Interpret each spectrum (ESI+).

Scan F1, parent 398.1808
strong (>30%): 271.133 [C17H19O3+ (loss of C2H9NO5)] 299.128 [C18H19O4+ (loss of CH9NO4)] 303.123 [C17H19O5+ (loss of C2H9NO3)] 317.139 [C18H21O5+ (loss of CH7NO3)] 335.149 [C18H23O6+ (loss of CH5NO2)] 345.133 363.144 [C19H23O7+ (loss of H2O + NH3)] 381.155 [C19H25O8+ (loss of NH3)]
medium (5-30%): 201.091 [C13H13O2+ (loss of C6H15NO6)] 215.107 [C14H15O2+ (loss of C5H13NO6)] 229.122 [C15H17O2+ (loss of C4H11NO6)] 243.102 243.138 [C16H19O2+ (loss of C3H9NO6)] 257.117 [C16H17O3+ (loss of C3H11NO5)] 275.128 [C16H19O4+ (loss of C3H9NO4)] 285.112 [C17H17O4+ (loss of C2H11NO4)] 289.107 [C16H17O5+ (loss of C3H11NO3)] 289.143 [C17H21O4+ (loss of C2H7NO4)] 317.175 321.134 [C17H21O6+ (loss of C2H7NO2)] 327.122 331.118 [C18H19O6+ (loss of CH9NO2)] 335.112 345.170 349.129 [C18H21O7+ (loss of CH7NO)] 363.106 363.181 398.184 [C19H28NO8+ precursor]
Interpretation: C19H28NO8+; most likely C19H24O8 as [M+NH4]+. No structure assigned. Estimated probability 0.97. It comes off at 301 s.

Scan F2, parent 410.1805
strong (>30%): 329.139 [C19H21O5+ (loss of CH7NO3)] 347.150 [C19H23O6+ (loss of CH5NO2)] 357.134 [C20H21O6+ (loss of 2 H2O + NH3)] 375.144 [C20H23O7+ (loss of H2O + NH3)] 393.155 [C20H25O8+ (loss of NH3)] 410.176
medium (5-30%): 199.112 [C14H15O+] 215.107 [C14H15O2+ (loss of C6H13NO6)] 227.107 [C15H15O2+ (loss of C5H13NO6)] 229.122 [C15H17O2+ (loss of C5H11NO6)] 241.123 [C16H17O2+ (loss of C4H11NO6)] 255.102 255.138 [C17H19O2+ (loss of C3H9NO6)] 269.118 [C17H17O3+ (loss of C3H11NO5)] 283.133 [C18H19O3+ (loss of C2H9NO5)] 287.128 [C17H19O4+ (loss of C3H9NO4)] 301.144 [C18H21O4+ (loss of C2H7NO4)] 311.128 [C19H19O4+ (loss of CH9NO4)] 315.124 [C18H19O5+ (loss of C2H9NO3)] 329.176 333.135 339.123 [C20H19O5+ (loss of H9NO3)] 357.171 361.131 375.182 378.118 378.160 392.174
Interpretation: C20H28NO8+; most likely C20H24O8 as [M+NH4]+. No structure assigned. Estimated probability 0.98. It comes off at 301 s.

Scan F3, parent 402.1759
strong (>30%): 247.096 261.113 [C15H17O4+ (loss of C3H11NO5)] 275.128 [C16H19O4+ (loss of C2H9NO5)] 289.108 [C16H17O5+ (loss of C2H11NO4)] 303.123 [C17H19O5+ (loss of CH9NO4)] 307.118 [C16H19O6+ (loss of C2H9NO3)] 321.134 [C17H21O6+ (loss of CH7NO3)] 335.113 [C17H19O7+ (loss of CH9NO2)] 339.144 [C17H23O7+ (loss of CH5NO2)] 349.128 349.166 353.123 [C17H21O8+ (loss of CH7NO)] 367.139 [C18H23O8+ (loss of H2O + NH3)] 385.149
medium (5-30%): 173.096 [C12H13O+] 201.091 [C13H13O2+] 205.086 [C12H13O3+ (loss of C6H15NO6)] 215.107 [C14H15O2+ (loss of C4H13NO7)] 219.101 [C13H15O3+ (loss of C5H13NO6)] 229.086 233.117 [C14H17O3+ (loss of C4H11NO6)] 243.102 [C15H15O3+ (loss of C3H13NO6)] 275.092 [C15H15O5+ (loss of C3H13NO4)] 279.123 [C15H19O5+ (loss of C3H9NO4)] 303.159 317.102 [C17H17O6+ (loss of CH11NO3)] 325.129 [C16H21O7+ (loss of C2H7NO2)] 367.177
Interpretation: C18H28NO9+; most likely C18H24O9 as [M+NH4]+. No structure assigned. Estimated probability 0.98. It comes off at 302 s.

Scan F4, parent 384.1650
strong (>30%): 275.128 [C16H19O4+ (loss of C2H7NO4)] 289.108 [C16H17O5+ (loss of C2H9NO3)] 303.123 [C17H19O5+ (loss of CH7NO3)] 303.159 321.134 [C17H21O6+ (loss of CH5NO2)] 331.118 [C18H19O6+ (loss of 2 H2O + NH3)] 331.155 335.112 349.128 [C18H21O7+ (loss of H2O + NH3)] 349.166 367.139 [C18H23O8+ (loss of NH3)] 367.177
medium (5-30%): 201.091 [C13H13O2+ (loss of C5H13NO6)] 215.107 [C14H15O2+ (loss of C4H11NO6)] 229.087 229.122 [C15H17O2+ (loss of C3H9NO6)] 243.102 [C15H15O3+ (loss of C3H11NO5)] 257.118 [C16H17O3+ (loss of C2H9NO5)] 259.134 [C16H19O3+ (loss of C2H7NO5)] 261.113 [C15H17O4+ (loss of C3H9NO4)] 271.097 [C16H15O4+ (loss of C2H11NO4)] 271.133 [C17H19O3+ (loss of CH7NO5)] 285.113 [C17H17O4+ (loss of CH9NO4)] 285.149 307.118 [C16H19O6+ (loss of C2H7NO2)] 313.144 317.103 [C17H17O6+ (loss of CH9NO2)] 384.166 [C18H26NO8+ precursor]
Interpretation: C18H26NO8+; most likely C18H22O8 as [M+NH4]+. No structure assigned. Estimated probability 0.98. It comes off at 302 s.

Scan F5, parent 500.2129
strong (>30%): 109.065 [C7H9O+] 257.118 [C16H17O3+] 267.101 269.118 [C17H17O3+] 281.118 285.113 299.092 299.128 313.145 327.123 341.139 [C20H21O5+ (loss of C3H13NO6)] 345.134 359.112 359.150 [C20H23O6+ (loss of C3H11NO5)] 369.134 [C21H21O6+ (loss of C2H13NO5)] 383.150 [C22H23O6+ (loss of CH11NO5)] 387.146 [C21H23O7+ (loss of C2H11NO4)] 401.160 [C22H25O7+ (loss of CH9NO4)] 405.118 405.163 [C17H27NO10+•] 415.140 [C22H23O8+ (loss of CH11NO3)] 419.120 419.178 429.150 433.159 [C18H27NO11+•] 447.167 [C23H27O9+ (loss of 2 H2O + NH3)] 465.134 465.183
Interpretation: Ion formula C23H34NO11+; adduct and structure open. Estimated probability 0.99. It comes off at 302 s.

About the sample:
Source given for the study: environmental samples
MS platform: Q Exactive
Preparation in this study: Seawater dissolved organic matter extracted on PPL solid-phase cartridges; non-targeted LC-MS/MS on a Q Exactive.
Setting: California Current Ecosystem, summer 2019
Extract: PPL solid-phase extraction
Material: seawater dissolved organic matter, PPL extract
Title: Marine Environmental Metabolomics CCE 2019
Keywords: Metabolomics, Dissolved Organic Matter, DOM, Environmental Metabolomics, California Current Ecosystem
